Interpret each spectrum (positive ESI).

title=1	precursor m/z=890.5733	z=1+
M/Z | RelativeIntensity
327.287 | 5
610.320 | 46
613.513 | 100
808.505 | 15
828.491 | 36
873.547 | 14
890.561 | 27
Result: [M+NH4]+ of PI 37:4, C46H81O13P. Confidence 0.98. tR 5.6 min.
Annotated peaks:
873.547 = C46H82O13P+ (NH3 lost)

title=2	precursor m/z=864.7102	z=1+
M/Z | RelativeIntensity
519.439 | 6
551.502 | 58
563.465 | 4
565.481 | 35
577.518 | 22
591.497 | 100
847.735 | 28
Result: Tentative composition C55H94NO6+. tR 9.5 min.
Annotated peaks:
591.497 = C37H67O5+
577.518 = C37H69O4+
565.481 = C35H65O5+
563.465 = C35H63O5+
551.502 = C35H67O4+
519.439 = C33H59O4+

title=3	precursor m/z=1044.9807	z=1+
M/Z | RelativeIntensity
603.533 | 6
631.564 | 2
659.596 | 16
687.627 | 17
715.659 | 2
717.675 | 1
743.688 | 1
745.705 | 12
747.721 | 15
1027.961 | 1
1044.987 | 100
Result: Tentative composition C67H130NO6+. tR 12.1 min.
Annotated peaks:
1044.987 = C67H130NO6+ (precursor)
1027.961 = C67H127O6+ (NH3 lost)
747.721 = C49H95O4+
745.705 = C49H93O4+
717.675 = C47H89O4+
715.659 = C47H87O4+
687.627 = C45H83O4+
659.596 = C43H79O4+
631.564 = C41H75O4+
603.533 = C39H71O4+

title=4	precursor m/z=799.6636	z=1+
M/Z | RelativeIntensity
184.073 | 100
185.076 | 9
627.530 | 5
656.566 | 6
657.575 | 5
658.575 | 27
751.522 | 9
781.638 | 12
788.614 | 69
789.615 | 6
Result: Level 3: SM 41:2;O2 | C46H91N2O6P | [M+H]+. tR 7.3 min.
Annotated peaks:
781.638 = C46H88NO6P+•
184.073 = C5H15NO4P+

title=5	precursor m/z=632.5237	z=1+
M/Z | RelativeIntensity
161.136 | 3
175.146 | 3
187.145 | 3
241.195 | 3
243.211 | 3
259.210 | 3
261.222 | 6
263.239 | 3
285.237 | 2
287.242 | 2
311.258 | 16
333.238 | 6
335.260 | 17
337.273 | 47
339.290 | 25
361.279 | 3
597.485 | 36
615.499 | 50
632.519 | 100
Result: Precursor ion composition C39H70NO5+; no structure assigned. tR 7.0 min.
Annotated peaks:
632.519 = C39H70NO5+ (precursor)
615.499 = C39H67O5+ (NH3 lost)
597.485 = C39H65O4+ (H2O + NH3 lost)
339.290 = C21H39O3+
337.273 = C21H37O3+
335.260 = C24H33N+•
311.258 = C19H35O3+
263.239 = C18H31O+
261.222 = C18H29O+
243.211 = C18H27+
241.195 = C18H25+

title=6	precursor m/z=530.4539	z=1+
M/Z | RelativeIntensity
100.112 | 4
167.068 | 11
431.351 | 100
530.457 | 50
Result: The ion is C34H60NO3+. Confidence 0.97. tR 5.4 min.
Annotated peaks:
530.457 = C34H60NO3+ (precursor)
431.351 = C28H47O3+ (C6H13N lost)
100.112 = C6H14N+

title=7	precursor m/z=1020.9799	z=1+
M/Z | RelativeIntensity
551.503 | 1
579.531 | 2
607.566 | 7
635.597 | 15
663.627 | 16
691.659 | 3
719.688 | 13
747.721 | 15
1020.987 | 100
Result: Tentative composition C65H130NO6+. tR 12.4 min.
Annotated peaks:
1020.987 = C65H130NO6+ (precursor)
747.721 = C49H95O4+
691.659 = C45H87O4+
663.627 = C43H83O4+
635.597 = C41H79O4+
607.566 = C39H75O4+

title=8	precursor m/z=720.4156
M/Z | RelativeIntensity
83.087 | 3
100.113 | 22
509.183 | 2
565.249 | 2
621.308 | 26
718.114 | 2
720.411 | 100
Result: No confident match or formula. tR 4.6 min.

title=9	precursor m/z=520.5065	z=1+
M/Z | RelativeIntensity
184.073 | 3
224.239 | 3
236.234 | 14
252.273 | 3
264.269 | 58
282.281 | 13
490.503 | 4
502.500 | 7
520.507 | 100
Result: Fragments are those of a ceramide. Mass fits Cer 18:1;O2/16:0, C34H67NO3, as [M+H-H2O]+. tR 6.8 min.
Annotated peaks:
520.507 = C34H66NO2+ (precursor)
502.500 = C34H64NO+ (H2O lost)
264.269 = C18H34N+

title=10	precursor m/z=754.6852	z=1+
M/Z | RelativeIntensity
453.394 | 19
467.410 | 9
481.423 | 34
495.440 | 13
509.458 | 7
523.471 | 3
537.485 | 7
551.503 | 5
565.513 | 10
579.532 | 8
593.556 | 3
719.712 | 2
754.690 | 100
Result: Tentative composition C46H92NO6+. tR 9.9 min.
Annotated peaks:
754.690 = C46H92NO6+ (precursor)
551.503 = C35H67O4+
523.471 = C33H63O4+
509.458 = C32H61O4+
495.440 = C31H59O4+
481.423 = C30H57O4+
467.410 = C29H55O4+
453.394 = C28H53O4+

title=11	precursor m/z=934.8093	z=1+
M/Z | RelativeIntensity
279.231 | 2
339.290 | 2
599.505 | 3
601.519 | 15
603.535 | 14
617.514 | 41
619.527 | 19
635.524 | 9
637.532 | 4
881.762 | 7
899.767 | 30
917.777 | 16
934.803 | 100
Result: Ion C57H108NO8+, likely [M+NH4]+ of C57H104O8; structure open. Confidence 0.91. tR 8.9 min.
Annotated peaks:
934.803 = C57H108NO8+ (precursor)
917.777 = C57H105O8+ (NH3 lost)
899.767 = C57H103O7+ (H2O + NH3 lost)
881.762 = C57H101O6+ (2 H2O + NH3 lost)
635.524 = C39H71O6+
617.514 = C39H69O5+
603.535 = C39H71O4+
601.519 = C39H69O4+
339.290 = C21H39O3+
279.231 = C18H31O2+

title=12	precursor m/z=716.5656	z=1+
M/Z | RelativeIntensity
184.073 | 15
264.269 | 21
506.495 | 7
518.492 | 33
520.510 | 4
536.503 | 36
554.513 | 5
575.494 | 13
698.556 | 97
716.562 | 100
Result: Ion C40H78NO9+; neutral C40H77NO9, RDBE 3; structure open. tR 5.9 min.
Annotated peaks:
716.562 = C40H78NO9+ (precursor)
698.556 = C40H76NO8+ (H2O lost)
554.513 = C34H68NO4+
536.503 = C34H66NO3+
520.510 = C34H66NO2+
518.492 = C34H64NO2+
506.495 = C33H64NO2+
264.269 = C18H34N+
184.073 = C9H12O4+•

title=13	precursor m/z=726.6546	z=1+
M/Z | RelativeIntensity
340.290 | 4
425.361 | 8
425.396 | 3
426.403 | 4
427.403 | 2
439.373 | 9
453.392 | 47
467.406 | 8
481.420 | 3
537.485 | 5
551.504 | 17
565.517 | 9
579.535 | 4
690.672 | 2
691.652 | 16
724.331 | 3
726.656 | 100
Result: Level 4: C44H88NO6+. tR 9.6 min.
Annotated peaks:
726.656 = C44H88NO6+ (precursor)
579.535 = C37H71O4+
565.517 = C36H69O4+
551.504 = C35H67O4+
453.392 = C28H53O4+

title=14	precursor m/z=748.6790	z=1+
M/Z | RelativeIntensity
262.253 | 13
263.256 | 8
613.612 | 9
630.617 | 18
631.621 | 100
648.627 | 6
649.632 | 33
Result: Tentative composition C47H90NO5+. Confidence 0.65. tR 8.5 min.
Annotated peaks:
649.632 = C46H81O+ (CH9NO4 lost)
648.627 = C42H82NO3+
631.621 = C46H79+
630.617 = C42H80NO2+
613.612 = C39H81O4+
262.253 = C18H32N+

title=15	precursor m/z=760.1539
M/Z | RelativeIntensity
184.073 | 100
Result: Unassigned. tR 7.1 min.

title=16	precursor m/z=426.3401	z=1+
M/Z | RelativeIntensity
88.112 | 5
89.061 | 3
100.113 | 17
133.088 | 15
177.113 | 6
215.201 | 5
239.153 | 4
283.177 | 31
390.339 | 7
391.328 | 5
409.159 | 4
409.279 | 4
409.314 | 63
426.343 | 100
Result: The ion is C21H48NO7+. Class: Organooxygen compounds. Confidence 0.92. tR 0.9 min.
Annotated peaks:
426.343 = C21H48NO7+ (precursor)
409.314 = C21H45O7+ (NH3 lost)
283.177 = C12H27O7+
215.201 = C13H27O2+
177.113 = C8H17O4+

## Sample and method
Organism: Homo sapiens
Treatment: peak exercise
Material: plasma
Method: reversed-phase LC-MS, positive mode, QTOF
Clinical group: healthy control
Dataset: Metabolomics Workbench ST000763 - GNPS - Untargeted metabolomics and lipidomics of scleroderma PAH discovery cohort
